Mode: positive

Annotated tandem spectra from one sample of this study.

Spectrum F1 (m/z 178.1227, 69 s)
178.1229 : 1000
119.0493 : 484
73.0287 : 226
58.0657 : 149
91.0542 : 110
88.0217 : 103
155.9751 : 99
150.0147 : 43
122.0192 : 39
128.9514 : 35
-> Ion formula C11H16NO+; adduct and structure open.
Ranked candidates for C11H16NO [M]+: trimethyl(phenacyl)azanium, C[N+](C)(C)CC(=O)c1ccccc1, p=0.35 | (2-formylphenyl)methyl-trimethylazanium, C[N+](C)(C)Cc1ccccc1C=O, p=0.14 | (3-formylphenyl)methyl-trimethylazanium, C[N+](C)(C)Cc1cccc(C=O)c1, p=0.10 | (4-formylphenyl)methyl-trimethylazanium, C[N+](C)(C)Cc1ccc(C=O)cc1, p=0.03 | none of these, p=0.38
Annotated peaks: 178.1229: C11H16NO+ precursor | 119.0493: C8H7O+ | 91.0542: C7H7+ | 58.0657: C3H8N+

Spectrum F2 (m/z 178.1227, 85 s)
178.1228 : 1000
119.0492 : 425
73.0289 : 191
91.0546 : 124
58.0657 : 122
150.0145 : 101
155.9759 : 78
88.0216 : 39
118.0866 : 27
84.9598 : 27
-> Ion formula C11H16NO+; adduct and structure open.
Ranked candidates for C11H16NO [M]+: trimethyl(phenacyl)azanium, C[N+](C)(C)CC(=O)c1ccccc1, p=0.34 | (2-formylphenyl)methyl-trimethylazanium, C[N+](C)(C)Cc1ccccc1C=O, p=0.14 | (3-formylphenyl)methyl-trimethylazanium, C[N+](C)(C)Cc1cccc(C=O)c1, p=0.10 | (4-formylphenyl)methyl-trimethylazanium, C[N+](C)(C)Cc1ccc(C=O)cc1, p=0.03 | none of these, p=0.39
Annotated peaks: 178.1228: C11H16NO+ precursor | 119.0492: C8H7O+ | 91.0546: C7H7+ | 58.0657: C3H8N+

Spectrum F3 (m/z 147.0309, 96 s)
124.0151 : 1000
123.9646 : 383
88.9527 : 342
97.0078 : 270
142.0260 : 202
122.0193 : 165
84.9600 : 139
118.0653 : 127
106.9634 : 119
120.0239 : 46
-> Not annotated.

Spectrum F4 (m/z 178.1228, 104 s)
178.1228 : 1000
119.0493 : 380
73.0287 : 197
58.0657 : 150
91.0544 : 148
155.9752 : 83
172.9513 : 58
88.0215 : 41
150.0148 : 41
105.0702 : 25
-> Ion formula C11H16NO+; adduct and structure open.
Ranked candidates for C11H16NO [M]+: trimethyl(phenacyl)azanium, C[N+](C)(C)CC(=O)c1ccccc1, p=0.34 | (2-formylphenyl)methyl-trimethylazanium, C[N+](C)(C)Cc1ccccc1C=O, p=0.14 | (3-formylphenyl)methyl-trimethylazanium, C[N+](C)(C)Cc1cccc(C=O)c1, p=0.10 | (4-formylphenyl)methyl-trimethylazanium, C[N+](C)(C)Cc1ccc(C=O)cc1, p=0.03 | none of these, p=0.39
Annotated peaks: 178.1228: C11H16NO+ precursor | 119.0493: C8H7O+ | 105.0702: C8H9+ | 91.0544: C7H7+ | 58.0657: C3H8N+

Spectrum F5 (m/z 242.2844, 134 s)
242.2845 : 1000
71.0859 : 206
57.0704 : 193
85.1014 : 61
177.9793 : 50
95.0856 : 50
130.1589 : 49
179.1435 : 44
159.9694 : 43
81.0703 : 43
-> Ion formula C16H36N+; adduct and structure open. Likely class: Organonitrogen compounds.
Annotated peaks: 242.2845: C16H36N+ precursor | 130.1589: C8H20N+ | 85.1014: C6H13+ | 71.0859: C5H11+ | 57.0704: C4H9+

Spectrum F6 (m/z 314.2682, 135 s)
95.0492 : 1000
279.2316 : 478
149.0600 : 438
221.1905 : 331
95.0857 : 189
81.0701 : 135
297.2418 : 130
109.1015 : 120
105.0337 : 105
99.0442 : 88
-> Ion formula C18H36NO3+; adduct and structure open.
Annotated peaks: 297.2418: C18H33O3+ | 279.2316: C18H31O2+ | 221.1905: C15H25O+ | 109.1015: C8H13+ | 105.0337: C7H5O+ | 99.0442: C5H7O2+ | 95.0857: C7H11+ | 95.0492: C6H7O+ | 81.0701: C6H9+

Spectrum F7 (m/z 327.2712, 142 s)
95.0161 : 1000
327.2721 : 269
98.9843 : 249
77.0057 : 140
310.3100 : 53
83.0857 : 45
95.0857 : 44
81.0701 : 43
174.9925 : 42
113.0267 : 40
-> No confident match or formula.

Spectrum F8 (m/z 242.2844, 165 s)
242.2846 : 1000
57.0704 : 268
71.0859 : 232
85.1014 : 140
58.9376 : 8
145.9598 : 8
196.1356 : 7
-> Ion formula C16H36N+; adduct and structure open. Likely class: Organonitrogen compounds.
Annotated peaks: 242.2846: C16H36N+ precursor | 85.1014: C6H13+ | 71.0859: C5H11+ | 57.0704: C4H9+

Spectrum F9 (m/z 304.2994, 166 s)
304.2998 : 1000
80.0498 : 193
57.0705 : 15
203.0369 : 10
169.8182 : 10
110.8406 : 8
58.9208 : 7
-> Ion formula C21H38N+; adduct and structure open. Likely class: Pyridines and derivatives.
Annotated peaks: 304.2998: C21H38N+ precursor | 80.0498: C5H6N+ | 57.0705: C4H9+

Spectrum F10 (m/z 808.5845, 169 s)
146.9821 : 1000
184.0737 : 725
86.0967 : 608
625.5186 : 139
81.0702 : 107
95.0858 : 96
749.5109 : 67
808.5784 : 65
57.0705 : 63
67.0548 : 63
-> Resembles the [M+Na]+ spectrum of PC 34:1 (m/z 782.5670); the precursor differs by +C2H2. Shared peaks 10, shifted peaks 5. So [M+Na]+ of C44H84NO8P. The link is tentative.
Annotated peaks: 808.5784: C44H84NNaO8P+ precursor | 749.5109: C41H75NaO8P+ | 146.9821: C2H5NaO4P+ | 95.0858: C7H11+ | 86.0967: C5H12N+ | 81.0702: C6H9+

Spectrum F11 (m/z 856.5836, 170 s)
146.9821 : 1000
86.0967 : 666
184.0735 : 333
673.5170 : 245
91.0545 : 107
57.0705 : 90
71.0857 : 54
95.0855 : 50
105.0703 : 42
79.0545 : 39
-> Lipid PC 40:6 (C48H84NO8P, [M+Na]+); chains and positions are not fixed.
Annotated peaks: 146.9821: C2H5NaO4P+ | 105.0703: C8H9+ | 95.0855: C7H11+ | 91.0545: C7H7+ | 86.0967: C5H12N+ | 71.0857: C5H11+ | 57.0705: C4H9+

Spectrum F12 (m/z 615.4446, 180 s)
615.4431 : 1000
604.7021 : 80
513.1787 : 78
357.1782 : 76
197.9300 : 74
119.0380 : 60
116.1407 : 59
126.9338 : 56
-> No confident match or formula.

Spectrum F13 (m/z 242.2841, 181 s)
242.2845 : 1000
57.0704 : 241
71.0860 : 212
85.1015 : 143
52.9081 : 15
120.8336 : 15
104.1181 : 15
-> Ion formula C16H36N+; adduct and structure open. Likely class: Organonitrogen compounds.
Annotated peaks: 242.2845: C16H36N+ precursor | 85.1015: C6H13+ | 71.0860: C5H11+ | 57.0704: C4H9+

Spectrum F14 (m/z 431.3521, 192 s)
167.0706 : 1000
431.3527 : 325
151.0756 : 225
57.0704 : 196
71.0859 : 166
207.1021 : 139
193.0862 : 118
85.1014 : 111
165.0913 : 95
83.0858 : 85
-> Ion formula C28H47O3+; adduct and structure open. Likely class: Prenol lipids.
Annotated peaks: 431.3527: C28H47O3+ precursor | 207.1021: C12H15O3+ | 193.0862: C11H13O3+ | 167.0706: C9H11O3+ | 165.0913: C10H13O2+ | 151.0756: C9H11O2+ | 85.1014: C6H13+ | 83.0858: C6H11+ | 71.0859: C5H11+ | 57.0704: C4H9+

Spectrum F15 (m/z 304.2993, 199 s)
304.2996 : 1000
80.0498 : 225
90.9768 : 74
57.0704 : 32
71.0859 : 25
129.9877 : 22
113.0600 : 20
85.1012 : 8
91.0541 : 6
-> [M]+ of C21H38N: Cetylpyridinium, CCCCCCCCCCCCCCCC[n+]1ccccc1, or an isomer much like it. Likely class: Pyridines and derivatives.
Ranked candidates for C21H38N [M]+: Cetylpyridinium, CCCCCCCCCCCCCCCC[n+]1ccccc1, p=0.93 | none of these, p=0.07
Annotated peaks: 304.2996: C21H38N+ precursor | 80.0498: C5H6N+ | 71.0859: C5H11+ | 57.0704: C4H9+

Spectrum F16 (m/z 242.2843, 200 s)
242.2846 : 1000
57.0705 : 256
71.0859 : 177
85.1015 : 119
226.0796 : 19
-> Ion formula C16H36N+; adduct and structure open. Likely class: Organonitrogen compounds.
Annotated peaks: 242.2846: C16H36N+ precursor | 85.1015: C6H13+ | 71.0859: C5H11+ | 57.0705: C4H9+

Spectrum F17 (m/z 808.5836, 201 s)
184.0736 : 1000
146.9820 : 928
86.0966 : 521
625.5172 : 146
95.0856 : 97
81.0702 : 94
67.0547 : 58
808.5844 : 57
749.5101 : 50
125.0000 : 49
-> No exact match. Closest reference: PC 34:1 ([M+Na]+ 782.5670), shifted by +26.0157 (+C2H2). 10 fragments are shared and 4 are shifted. So [M+Na]+ of C44H84NO8P. The formula is firmer than the structure.
Annotated peaks: 808.5844: C44H84NNaO8P+ precursor | 749.5101: C41H75NaO8P+ | 146.9820: C2H5NaO4P+ | 95.0856: C7H11+ | 86.0966: C5H12N+ | 81.0702: C6H9+

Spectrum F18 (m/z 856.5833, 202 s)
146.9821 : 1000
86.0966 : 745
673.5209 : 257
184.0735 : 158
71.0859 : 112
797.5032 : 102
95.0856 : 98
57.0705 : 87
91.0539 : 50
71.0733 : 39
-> Lipid PC 40:6 (C48H84NO8P, [M+Na]+); chains and positions are not fixed.
Annotated peaks: 146.9821: C2H5NaO4P+ | 95.0856: C7H11+ | 91.0539: C7H7+ | 86.0966: C5H12N+ | 71.0859: C5H11+ | 57.0705: C4H9+

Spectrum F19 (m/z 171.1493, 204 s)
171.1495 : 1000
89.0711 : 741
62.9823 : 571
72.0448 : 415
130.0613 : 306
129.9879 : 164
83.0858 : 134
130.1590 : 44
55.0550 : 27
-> Ion C9H19N2O+, likely [M+H]+ of C9H18N2O; structure open.
Ranked candidates for C9H18N2O [M+H]+: 3-Cyclohexyl-1,1-dimethylurea, CN(C)C(=O)NC1CCCCC1, p=0.26 | none of these, p=0.74
Annotated peaks: 171.1495: C9H19N2O+ precursor | 89.0711: C3H9N2O+ | 83.0858: C6H11+ | 72.0448: C3H6NO+

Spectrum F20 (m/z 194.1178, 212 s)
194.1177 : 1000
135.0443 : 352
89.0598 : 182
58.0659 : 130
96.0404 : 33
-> Ion C11H16NO2+, likely [M+H]+ of C11H15NO2; structure open.
Ranked candidates for C11H15NO2 [M+H]+: CNC(C)Cc1cccc(C(=O)O)c1 (in silico), p=0.07 | 1,3-Benzodioxolylbutanamine, CCC(N)Cc1ccc2c(c1)OCO2, p=0.06 | 3-[[ethyl(methyl)amino]methyl]benzoic acid, CCN(C)Cc1cccc(C(=O)O)c1, p=0.04 | none of these, p=0.83
Annotated peaks: 194.1177: C11H16NO2+ precursor | 135.0443: C8H7O2+ | 58.0659: C3H8N+

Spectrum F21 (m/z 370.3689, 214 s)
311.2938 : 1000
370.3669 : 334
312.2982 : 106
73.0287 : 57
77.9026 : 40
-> Ion formula C23H48NO2+; adduct and structure open.
Annotated peaks: 370.3669: C23H48NO2+ precursor | 311.2938: C20H39O2+ | 73.0287: C3H5O2+

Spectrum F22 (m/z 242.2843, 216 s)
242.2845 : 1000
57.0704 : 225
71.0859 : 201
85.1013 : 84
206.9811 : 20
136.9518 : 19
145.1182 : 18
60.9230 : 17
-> Ion formula C16H36N+; adduct and structure open. Likely class: Organonitrogen compounds.
Annotated peaks: 242.2845: C16H36N+ precursor | 85.1013: C6H13+ | 71.0859: C5H11+ | 57.0704: C4H9+

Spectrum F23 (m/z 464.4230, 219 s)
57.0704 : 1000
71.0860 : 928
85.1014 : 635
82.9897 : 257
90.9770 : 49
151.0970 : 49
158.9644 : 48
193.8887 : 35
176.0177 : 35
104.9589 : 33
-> Ion formula C26H59NO3P+; adduct and structure open. Another ion of the same compound would help confirm this.
Annotated peaks: 85.1014: C6H13+ | 82.9897: H4O3P+ | 71.0860: C5H11+ | 57.0704: C4H9+

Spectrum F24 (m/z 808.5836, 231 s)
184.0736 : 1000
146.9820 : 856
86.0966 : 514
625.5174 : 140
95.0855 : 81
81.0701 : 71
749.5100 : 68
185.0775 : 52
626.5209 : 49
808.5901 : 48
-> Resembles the [M+Na]+ spectrum of PC 34:1 (m/z 782.5670); the precursor differs by +C2H2. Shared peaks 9, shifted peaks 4. Likely C44H84NO8P, observed as [M+Na]+. Treat the relationship as a lead only.
Annotated peaks: 808.5901: C44H84NNaO8P+ precursor | 749.5100: C41H75NaO8P+ | 146.9820: C2H5NaO4P+ | 95.0855: C7H11+ | 86.0966: C5H12N+ | 81.0701: C6H9+

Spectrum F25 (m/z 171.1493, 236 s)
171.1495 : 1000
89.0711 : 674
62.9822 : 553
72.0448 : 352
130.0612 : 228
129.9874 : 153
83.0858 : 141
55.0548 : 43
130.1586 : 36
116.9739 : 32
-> Ion C9H19N2O+, likely [M+H]+ of C9H18N2O; structure open.
Ranked candidates for C9H18N2O [M+H]+: 3-Cyclohexyl-1,1-dimethylurea, CN(C)C(=O)NC1CCCCC1, p=0.26 | none of these, p=0.74
Annotated peaks: 171.1495: C9H19N2O+ precursor | 89.0711: C3H9N2O+ | 83.0858: C6H11+ | 72.0448: C3H6NO+ | 55.0548: C4H7+

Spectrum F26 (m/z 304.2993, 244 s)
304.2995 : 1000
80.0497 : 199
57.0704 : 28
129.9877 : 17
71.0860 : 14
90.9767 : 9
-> [M]+ of C21H38N: Cetylpyridinium, CCCCCCCCCCCCCCCC[n+]1ccccc1, or an isomer much like it. Likely class: Pyridines and derivatives.
Ranked candidates for C21H38N [M]+: Cetylpyridinium, CCCCCCCCCCCCCCCC[n+]1ccccc1, p=0.49 | none of these, p=0.51
Annotated peaks: 304.2995: C21H38N+ precursor | 80.0497: C5H6N+ | 71.0860: C5H11+ | 57.0704: C4H9+

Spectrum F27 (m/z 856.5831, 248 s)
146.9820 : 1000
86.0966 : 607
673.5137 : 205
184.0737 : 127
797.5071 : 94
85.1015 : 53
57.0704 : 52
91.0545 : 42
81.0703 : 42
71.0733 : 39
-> Lipid PC 40:6 (C48H84NO8P, [M+Na]+); chains and positions are not fixed.
Annotated peaks: 797.5071: C45H75NaO8P+ | 146.9820: C2H5NaO4P+ | 91.0545: C7H7+ | 86.0966: C5H12N+ | 85.1015: C6H13+ | 81.0703: C6H9+ | 57.0704: C4H9+

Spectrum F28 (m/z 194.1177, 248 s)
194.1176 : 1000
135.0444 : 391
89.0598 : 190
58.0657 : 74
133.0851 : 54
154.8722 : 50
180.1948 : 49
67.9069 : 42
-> Ion formula C11H16NO2+; adduct and structure open.
Ranked candidates: (3-carboxyphenyl)methyl-trimethylazanium, C[N+](C)(C)Cc1cccc(C(=O)O)c1 as [M]+, p=0.22 | (4-carboxyphenyl)methyl-trimethylazanium, C[N+](C)(C)Cc1ccc(C(=O)O)cc1 as [M]+, p=0.17 | 1,3-Benzodioxolylbutanamine, CCC(N)Cc1ccc2c(c1)OCO2 as [M+H]+, p=0.11 | C[N+](C)(C)CC(=O)c1ccc(O)cc1 as [M]+ (in silico), p=0.03 | none of these, p=0.47
Annotated peaks: 194.1176: C11H16NO2+ precursor | 135.0444: C8H7O2+ | 58.0657: C3H8N+

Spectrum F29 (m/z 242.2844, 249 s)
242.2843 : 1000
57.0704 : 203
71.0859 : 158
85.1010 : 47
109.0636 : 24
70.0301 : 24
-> Ion formula C16H36N+; adduct and structure open. Likely class: Organonitrogen compounds.
Annotated peaks: 242.2843: C16H36N+ precursor | 85.1010: C6H13+ | 71.0859: C5H11+ | 57.0704: C4H9+

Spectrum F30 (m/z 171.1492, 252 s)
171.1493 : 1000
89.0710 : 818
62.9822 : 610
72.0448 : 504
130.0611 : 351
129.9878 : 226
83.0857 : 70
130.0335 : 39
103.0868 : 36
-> Ion C9H19N2O+, likely [M+H]+ of C9H18N2O; structure open.
Ranked candidates for C9H18N2O [M+H]+: 3-Cyclohexyl-1,1-dimethylurea, CN(C)C(=O)NC1CCCCC1, p=0.26 | none of these, p=0.74
Annotated peaks: 171.1493: C9H19N2O+ precursor | 103.0868: C4H11N2O+ | 89.0710: C3H9N2O+ | 83.0857: C6H11+ | 72.0448: C3H6NO+
